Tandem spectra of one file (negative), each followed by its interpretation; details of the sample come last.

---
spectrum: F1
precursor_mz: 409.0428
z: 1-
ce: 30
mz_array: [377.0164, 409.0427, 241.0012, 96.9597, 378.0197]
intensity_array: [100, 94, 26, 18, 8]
ion: ["C13H13O11S- (CH4O lost)", "precursor", "C6H9O8S-", "HO4S-", null]
Result: Likely formula C14H18O12S ([M-H]-, ion C14H17O12S-). Elutes at 3.1 min.
Structure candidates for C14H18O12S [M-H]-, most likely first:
  15% COC(=O)c1cc(OC2OC(COS(=O)(=O)O)C(O)C(O)C2O)ccc1O (in silico)
  5% COC(=O)c1cc(OC2OC(CO)C(OS(=O)(=O)O)C(O)C2O)ccc1O (in silico)
  80% none of these

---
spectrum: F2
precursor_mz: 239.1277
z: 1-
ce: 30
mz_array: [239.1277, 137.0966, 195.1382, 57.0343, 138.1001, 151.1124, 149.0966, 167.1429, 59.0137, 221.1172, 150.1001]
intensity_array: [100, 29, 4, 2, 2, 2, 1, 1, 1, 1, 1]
ion: ["precursor", "C9H13O-", "C12H19O2- (CO2 lost)", "C3H5O-", null, "C10H15O- (C3H4O3 lost)", null, null, null, null, null]
Result: Composition C13H19O4-; not identified further. Elutes at 3.1 min.

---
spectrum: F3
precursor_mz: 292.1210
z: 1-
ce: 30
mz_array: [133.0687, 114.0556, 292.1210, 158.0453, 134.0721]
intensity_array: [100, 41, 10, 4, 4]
ion: ["C6H13OS-", "C5H8NO2-", "precursor", "C6H8NO4-", null]
Result: Likely formula C12H23NO5S ([M-H]-, ion C12H22NO5S-). Likely class: Carboxylic acids and derivatives. Elutes at 3.1 min.

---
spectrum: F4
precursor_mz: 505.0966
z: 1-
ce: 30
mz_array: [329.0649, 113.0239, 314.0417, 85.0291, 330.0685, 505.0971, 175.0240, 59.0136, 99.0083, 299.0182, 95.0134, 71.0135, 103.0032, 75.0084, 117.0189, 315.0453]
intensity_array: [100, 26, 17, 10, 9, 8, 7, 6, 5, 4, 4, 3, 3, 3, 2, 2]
ion: ["C17H13O7-", "C5H5O3-", "C16H10O7-•", "C4H5O2-", null, "precursor", "C6H7O6-", "C2H3O2-", "C4H3O3-", null, null, null, null, null, null, null]
Result: Composition C23H21O13-; not identified further. Likely class: Flavonoids. Elutes at 3.1 min.

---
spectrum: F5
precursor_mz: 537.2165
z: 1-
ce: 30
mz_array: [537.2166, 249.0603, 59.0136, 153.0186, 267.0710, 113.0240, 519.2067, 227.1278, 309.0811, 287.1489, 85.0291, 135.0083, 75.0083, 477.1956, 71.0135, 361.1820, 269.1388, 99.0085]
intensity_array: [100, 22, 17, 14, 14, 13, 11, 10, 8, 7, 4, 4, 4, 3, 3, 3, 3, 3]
ion: ["precursor", "C9H13O8-", "C2H3O2-", "C7H5O4-", "C9H15O9-", "C5H5O3-", "C23H35O13- (H2O lost)", "C12H19O4-", "C11H17O10-", "C14H23O6-", "C4H5O2-", null, "C2H3O3-", "C21H33O12- (C2H4O2 lost)", "C3H3O2-", null, "C14H21O5-", "C4H3O3-"]
Result: Composition C23H37O14-; not identified further. Elutes at 3.1 min.

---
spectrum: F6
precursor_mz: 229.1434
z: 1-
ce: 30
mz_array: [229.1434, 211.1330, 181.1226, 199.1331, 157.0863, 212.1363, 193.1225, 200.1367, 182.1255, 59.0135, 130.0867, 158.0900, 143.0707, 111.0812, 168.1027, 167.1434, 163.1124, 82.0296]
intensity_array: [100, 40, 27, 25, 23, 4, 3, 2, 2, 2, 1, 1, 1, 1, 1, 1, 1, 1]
ion: ["precursor", "C12H19O3- (H2O lost)", "C11H17O2- (CH4O2 lost)", "C11H19O3- (CH2O lost)", "C8H13O3- (C4H8O lost)", null, "C12H17O2- (2 H2O lost)", null, null, null, null, null, null, null, null, null, null, null]
Result: Composition C12H21O4-; not identified further. May be an in-source fragment. Elutes at 3.1 min.

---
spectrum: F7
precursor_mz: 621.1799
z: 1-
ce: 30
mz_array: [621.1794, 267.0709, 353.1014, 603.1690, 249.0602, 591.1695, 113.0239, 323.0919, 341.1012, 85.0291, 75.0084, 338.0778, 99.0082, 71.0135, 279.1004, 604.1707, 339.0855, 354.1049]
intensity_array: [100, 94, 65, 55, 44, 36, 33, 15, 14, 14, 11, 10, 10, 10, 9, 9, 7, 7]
ion: ["precursor", "C9H15O9-", "C20H17O6-", "C29H31O14- (H2O lost)", "C9H13O8-", "C28H31O14- (CH2O lost)", "C5H5O3-", "C19H15O5-", "C19H17O6-", "C4H5O2-", "C2H3O3-", "C19H14O6-•", "C4H3O3-", "C3H3O2-", null, null, "C19H15O6-", null]
Result: Composition C29H33O15-; not identified further. Elutes at 3.1 min.

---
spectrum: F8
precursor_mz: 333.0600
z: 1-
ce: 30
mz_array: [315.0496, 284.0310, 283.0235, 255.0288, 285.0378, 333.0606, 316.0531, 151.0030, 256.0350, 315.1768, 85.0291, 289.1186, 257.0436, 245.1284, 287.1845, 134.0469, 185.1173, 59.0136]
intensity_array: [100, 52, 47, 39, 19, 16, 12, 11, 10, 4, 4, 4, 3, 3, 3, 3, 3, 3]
ion: ["C16H11O7- (H2O lost)", "C15H8O6-•", null, null, null, "precursor", null, null, null, null, "C4H5O2-", null, null, null, null, null, null, null]
Result: Likely formula C16H14O8 ([M-H]-, ion C16H13O8-). Elutes at 3.1 min.
Structure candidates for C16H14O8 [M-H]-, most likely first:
  12% COC1(c2ccc(O)cc2)Oc2cc(O)cc(O)c2C(=O)C1(O)O
  7% COC1(O)C(=O)c2c(O)cc(O)cc2OC1(O)c1ccc(O)cc1 (in silico)
  3% COC1(O)C(=O)c2c(O)cc(O)cc2OC1c1ccc(O)c(O)c1
  3% COC(c1ccc(O)c(O)c1)C1(O)Oc2cc(O)cc(O)c2C1=O (in silico)
  75% none of these

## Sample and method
Sample origin: Medicago sativa (alfalfa silage)
Acquired on: Thermo Orbitrap Exploris 120
Sample metadata: treatment: no inoculation (water spray control); method: negative mode; material: alfalfa silage; chromatography: Reversed phase; Phenomenex Kinetex HILIC (50 x 2.1 mm, 2.6 μm); factor: No inoculation
Data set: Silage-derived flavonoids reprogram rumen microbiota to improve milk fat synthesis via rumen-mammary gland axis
